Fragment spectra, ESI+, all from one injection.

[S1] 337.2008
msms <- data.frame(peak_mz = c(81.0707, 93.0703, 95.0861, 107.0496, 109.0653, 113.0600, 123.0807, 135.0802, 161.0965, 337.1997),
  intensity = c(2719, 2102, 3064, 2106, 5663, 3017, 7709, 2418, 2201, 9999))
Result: The ion is C19H29O5+. (p = 1.00). Retention time: 473 s.
Peak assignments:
  81.0707 C6H9+
  93.0703 C7H9+
  95.0861 C7H11+
  107.0496 C7H7O+
  109.0653 C7H9O+
  113.0600 C6H9O2+
  123.0807 C8H11O+
  135.0802 C9H11O+
  161.0965 C11H13O+
  337.1997 C19H29O5+ (precursor)

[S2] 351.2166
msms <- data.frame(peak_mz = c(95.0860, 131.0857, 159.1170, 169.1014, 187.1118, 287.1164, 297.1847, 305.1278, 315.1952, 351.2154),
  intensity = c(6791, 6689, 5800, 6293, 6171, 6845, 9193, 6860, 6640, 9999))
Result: The ion is C20H31O5+. (p = 1.00). Retention time: 475 s.
Peak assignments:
  95.0860 C7H11+
  131.0857 C10H11+
  159.1170 C12H15+
  169.1014 C13H13+
  187.1118 C13H15O+
  297.1847 C20H25O2+ (3 H2O lost)
  315.1952 C20H27O3+ (2 H2O lost)
  351.2154 C20H31O5+ (precursor)

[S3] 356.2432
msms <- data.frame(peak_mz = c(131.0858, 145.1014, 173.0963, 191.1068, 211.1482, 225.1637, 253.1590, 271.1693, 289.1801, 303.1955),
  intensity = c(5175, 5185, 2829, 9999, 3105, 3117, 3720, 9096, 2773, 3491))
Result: Likely formula C19H30O5 ([M+NH4]+, ion C19H34NO5+). (p = 0.99). Retention time: 475 s.
Peak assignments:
  131.0858 C10H11+
  145.1014 C11H13+
  173.0963 C12H13O+
  191.1068 C12H15O2+
  211.1482 C16H19+
  225.1637 C17H21+
  253.1590 C18H21O+
  271.1693 C18H23O2+ (CH11NO3 lost)
  289.1801 C18H25O3+ (CH9NO2 lost)
  303.1955 C19H27O3+ (2 H2O + NH3 lost)

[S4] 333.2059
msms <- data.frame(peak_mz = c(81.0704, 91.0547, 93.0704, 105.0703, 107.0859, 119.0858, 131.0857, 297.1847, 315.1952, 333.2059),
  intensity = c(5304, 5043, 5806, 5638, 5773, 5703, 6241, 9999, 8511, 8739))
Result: The ion is C20H29O4+. (p = 1.00). Retention time: 478 s.
Peak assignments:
  81.0704 C6H9+
  91.0547 C7H7+
  93.0704 C7H9+
  105.0703 C8H9+
  107.0859 C8H11+
  119.0858 C9H11+
  131.0857 C10H11+
  297.1847 C20H25O2+ (2 H2O lost)
  315.1952 C20H27O3+ (H2O lost)
  333.2059 C20H29O4+ (precursor)

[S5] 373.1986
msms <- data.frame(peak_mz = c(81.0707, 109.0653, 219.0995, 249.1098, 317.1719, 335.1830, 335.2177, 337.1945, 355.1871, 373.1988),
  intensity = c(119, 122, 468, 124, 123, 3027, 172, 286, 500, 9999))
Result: Likely formula C20H30O5 ([M+Na]+, ion C20H30NaO5+). (p = 0.93). Retention time: 479 s.
Peak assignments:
  109.0653 C7H9O+
  219.0995 C11H16NaO3+
  249.1098 C12H18NaO4+
  335.1830 C17H28NaO5+ (C3H2 lost)
  373.1988 C20H30NaO5+ (precursor)

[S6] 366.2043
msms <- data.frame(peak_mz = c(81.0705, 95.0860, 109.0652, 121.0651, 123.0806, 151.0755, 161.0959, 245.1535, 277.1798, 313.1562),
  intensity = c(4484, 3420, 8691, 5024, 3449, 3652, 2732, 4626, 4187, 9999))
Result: The ion is C17H33ClNO5+. This ion alone may not settle the call. (p = 0.94). Retention time: 484 s.
Peak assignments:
  81.0705 C6H9+
  95.0860 C7H11+
  109.0652 C7H9O+
  121.0651 C8H9O+
  123.0806 C8H11O+
  151.0755 C9H11O2+
  161.0959 C11H13O+
  313.1562 C17H26ClO3+ (2 H2O + NH3 lost)

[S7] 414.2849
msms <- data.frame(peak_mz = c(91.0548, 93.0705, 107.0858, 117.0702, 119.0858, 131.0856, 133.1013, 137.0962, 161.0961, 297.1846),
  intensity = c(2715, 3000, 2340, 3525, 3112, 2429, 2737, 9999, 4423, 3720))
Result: Likely formula C22H36O6 ([M+NH4]+, ion C22H40NO6+). (p = 0.96). Retention time: 486 s.
Peak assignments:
  91.0548 C7H7+
  93.0705 C7H9+
  107.0858 C8H11+
  117.0702 C9H9+
  119.0858 C9H11+
  131.0856 C10H11+
  133.1013 C10H13+
  137.0962 C9H13O+
  161.0961 C11H13O+
  297.1846 C20H25O2+

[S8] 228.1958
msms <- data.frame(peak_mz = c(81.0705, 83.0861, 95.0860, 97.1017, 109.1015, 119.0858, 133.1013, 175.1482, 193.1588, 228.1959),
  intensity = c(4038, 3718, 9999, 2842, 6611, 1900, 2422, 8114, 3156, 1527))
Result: The ion is C13H26NO2+. Class: Fatty Acyls. (p = 1.00). Retention time: 486 s.
Peak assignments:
  81.0705 C6H9+
  83.0861 C6H11+
  95.0860 C7H11+
  97.1017 C7H13+
  109.1015 C8H13+
  119.0858 C9H11+
  133.1013 C10H13+ (C3H13NO2 lost)
  175.1482 C13H19+ (2 H2O + NH3 lost)
  193.1588 C13H21O+ (H2O + NH3 lost)
  228.1959 C13H26NO2+ (precursor)

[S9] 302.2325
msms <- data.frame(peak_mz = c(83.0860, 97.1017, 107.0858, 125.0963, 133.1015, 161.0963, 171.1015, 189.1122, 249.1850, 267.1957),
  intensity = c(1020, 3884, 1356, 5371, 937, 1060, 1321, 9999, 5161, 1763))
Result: The ion is C16H32NO4+. (p = 0.97). Retention time: 487 s.
Peak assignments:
  83.0860 C6H11+
  97.1017 C7H13+
  107.0858 C8H11+
  125.0963 C8H13O+
  133.1015 C10H13+
  161.0963 C11H13O+
  171.1015 C9H15O3+
  189.1122 C9H17O4+
  249.1850 C16H25O2+ (2 H2O + NH3 lost)
  267.1957 C16H27O3+ (H2O + NH3 lost)

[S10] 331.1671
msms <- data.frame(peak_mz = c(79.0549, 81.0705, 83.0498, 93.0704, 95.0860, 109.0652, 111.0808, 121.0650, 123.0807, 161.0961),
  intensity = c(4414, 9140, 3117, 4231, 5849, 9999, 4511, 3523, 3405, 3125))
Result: The ion is C18H28KO3+. This ion alone may not settle the call. (p = 0.94). Retention time: 488 s.
Peak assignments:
  79.0549 C6H7+
  81.0705 C6H9+
  83.0498 C5H7O+
  93.0704 C7H9+
  95.0860 C7H11+
  109.0652 C7H9O+
  111.0808 C7H11O+
  121.0650 C8H9O+
  123.0807 C8H11O+
  161.0961 C11H13O+

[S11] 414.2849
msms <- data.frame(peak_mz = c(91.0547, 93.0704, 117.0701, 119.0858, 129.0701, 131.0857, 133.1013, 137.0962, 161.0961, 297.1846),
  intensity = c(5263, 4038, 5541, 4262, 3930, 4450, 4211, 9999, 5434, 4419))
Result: Likely formula C22H36O6 ([M+NH4]+, ion C22H40NO6+). (p = 0.96). Retention time: 494 s.
Peak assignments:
  91.0547 C7H7+
  93.0704 C7H9+
  117.0701 C9H9+
  119.0858 C9H11+
  129.0701 C10H9+
  131.0857 C10H11+
  133.1013 C10H13+
  137.0962 C9H13O+
  161.0961 C11H13O+
  297.1846 C20H25O2+

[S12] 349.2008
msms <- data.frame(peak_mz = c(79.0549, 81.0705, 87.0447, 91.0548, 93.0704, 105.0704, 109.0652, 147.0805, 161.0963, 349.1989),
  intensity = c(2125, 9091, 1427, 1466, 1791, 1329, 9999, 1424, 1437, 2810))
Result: The ion is C20H29O5+. (p = 1.00). Retention time: 494 s.
Peak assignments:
  79.0549 C6H7+
  81.0705 C6H9+
  87.0447 C4H7O2+
  91.0548 C7H7+
  93.0704 C7H9+
  105.0704 C8H9+
  109.0652 C7H9O+
  147.0805 C10H11O+
  161.0963 C11H13O+
  349.1989 C20H29O5+ (precursor)

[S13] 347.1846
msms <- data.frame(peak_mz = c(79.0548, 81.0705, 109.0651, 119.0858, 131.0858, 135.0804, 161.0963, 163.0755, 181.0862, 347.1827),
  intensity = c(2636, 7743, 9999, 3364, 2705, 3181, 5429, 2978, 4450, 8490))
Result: No annotation. Retention time: 497 s.

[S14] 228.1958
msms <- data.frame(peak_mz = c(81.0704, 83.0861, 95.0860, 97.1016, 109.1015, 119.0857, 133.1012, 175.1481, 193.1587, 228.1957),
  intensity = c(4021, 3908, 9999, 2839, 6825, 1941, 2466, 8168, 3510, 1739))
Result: The ion is C13H26NO2+. Class: Fatty Acyls. (p = 1.00). Retention time: 498 s.
Peak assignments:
  81.0704 C6H9+
  83.0861 C6H11+
  95.0860 C7H11+
  97.1016 C7H13+
  109.1015 C8H13+
  119.0857 C9H11+
  133.1012 C10H13+ (C3H13NO2 lost)
  175.1481 C13H19+ (2 H2O + NH3 lost)
  193.1587 C13H21O+ (H2O + NH3 lost)
  228.1957 C13H26NO2+ (precursor)

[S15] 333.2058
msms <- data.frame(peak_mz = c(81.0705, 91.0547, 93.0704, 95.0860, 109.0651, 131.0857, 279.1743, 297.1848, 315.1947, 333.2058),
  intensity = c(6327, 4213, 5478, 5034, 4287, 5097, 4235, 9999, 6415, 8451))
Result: The ion is C20H29O4+. (p = 1.00). Retention time: 498 s.
Peak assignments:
  81.0705 C6H9+
  91.0547 C7H7+
  93.0704 C7H9+
  95.0860 C7H11+
  109.0651 C7H9O+
  131.0857 C10H11+
  279.1743 C20H23O+ (3 H2O lost)
  297.1848 C20H25O2+ (2 H2O lost)
  333.2058 C20H29O4+ (precursor)

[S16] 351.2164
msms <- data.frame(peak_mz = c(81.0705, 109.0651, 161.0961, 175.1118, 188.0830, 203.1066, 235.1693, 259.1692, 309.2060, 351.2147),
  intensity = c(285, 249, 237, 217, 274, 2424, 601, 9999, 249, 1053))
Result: The ion is C20H31O5+. (p = 0.99). Retention time: 502 s.
Peak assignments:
  203.1066 C13H15O2+
  235.1693 C15H23O2+
  259.1692 C17H23O2+ (C3H8O3 lost)
  351.2147 C20H31O5+ (precursor)

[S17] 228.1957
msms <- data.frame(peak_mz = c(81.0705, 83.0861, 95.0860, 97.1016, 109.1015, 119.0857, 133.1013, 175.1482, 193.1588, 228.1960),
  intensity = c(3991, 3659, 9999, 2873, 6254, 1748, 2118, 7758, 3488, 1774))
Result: The ion is C13H26NO2+. Class: Fatty Acyls. (p = 1.00). Retention time: 505 s.
Peak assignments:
  81.0705 C6H9+
  83.0861 C6H11+
  95.0860 C7H11+
  97.1016 C7H13+
  109.1015 C8H13+
  119.0857 C9H11+
  133.1013 C10H13+ (C3H13NO2 lost)
  175.1482 C13H19+ (2 H2O + NH3 lost)
  193.1588 C13H21O+ (H2O + NH3 lost)
  228.1960 C13H26NO2+ (precursor)

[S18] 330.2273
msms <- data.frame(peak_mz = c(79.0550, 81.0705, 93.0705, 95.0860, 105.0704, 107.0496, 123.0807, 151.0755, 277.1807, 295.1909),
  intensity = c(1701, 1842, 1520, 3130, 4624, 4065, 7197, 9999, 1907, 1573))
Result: Likely formula C17H28O5 ([M+NH4]+, ion C17H32NO5+). (p = 0.93). Retention time: 506 s.
Peak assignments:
  79.0550 C6H7+
  81.0705 C6H9+
  93.0705 C7H9+
  95.0860 C7H11+
  105.0704 C8H9+
  107.0496 C7H7O+
  123.0807 C8H11O+
  151.0755 C9H11O2+
  277.1807 C17H25O3+ (2 H2O + NH3 lost)
  295.1909 C17H27O4+ (H2O + NH3 lost)

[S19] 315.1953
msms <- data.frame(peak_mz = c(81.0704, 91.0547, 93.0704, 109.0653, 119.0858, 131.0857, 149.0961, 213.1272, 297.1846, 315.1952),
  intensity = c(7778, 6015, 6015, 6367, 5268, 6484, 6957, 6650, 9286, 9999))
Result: The ion is C20H27O3+. (p = 1.00). Retention time: 506 s.
Peak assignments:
  81.0704 C6H9+
  91.0547 C7H7+
  93.0704 C7H9+
  109.0653 C7H9O+
  119.0858 C9H11+
  131.0857 C10H11+
  149.0961 C10H13O+
  213.1272 C15H17O+
  297.1846 C20H25O2+ (H2O lost)
  315.1952 C20H27O3+ (precursor)

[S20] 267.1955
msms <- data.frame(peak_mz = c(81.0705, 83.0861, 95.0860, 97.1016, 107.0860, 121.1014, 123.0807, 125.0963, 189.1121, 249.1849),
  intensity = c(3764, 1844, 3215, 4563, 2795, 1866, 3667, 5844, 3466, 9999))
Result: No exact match. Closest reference: FA 18:2;O3 ([M+H-2H2O]+ 293.2111), shifted by -26.0157 (-C2H2). Ion formula C16H27O3+. The formula is firmer than the structure. Retention time: 512 s.
Peak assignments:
  81.0705 C6H9+
  83.0861 C6H11+
  95.0860 C7H11+
  97.1016 C7H13+
  107.0860 C8H11+
  121.1014 C9H13+
  123.0807 C8H11O+
  125.0963 C8H13O+
  249.1849 C16H25O2+ (H2O lost)

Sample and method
Sample origin: Pseudo-nitzschia australis
Instrument: Q Exactive
Method: Q Exactive, positive mode, top5 DDA
Material: cell extract
Extract: 20% methanol
Study: Pseudonitzschia Cell Extracts 191228
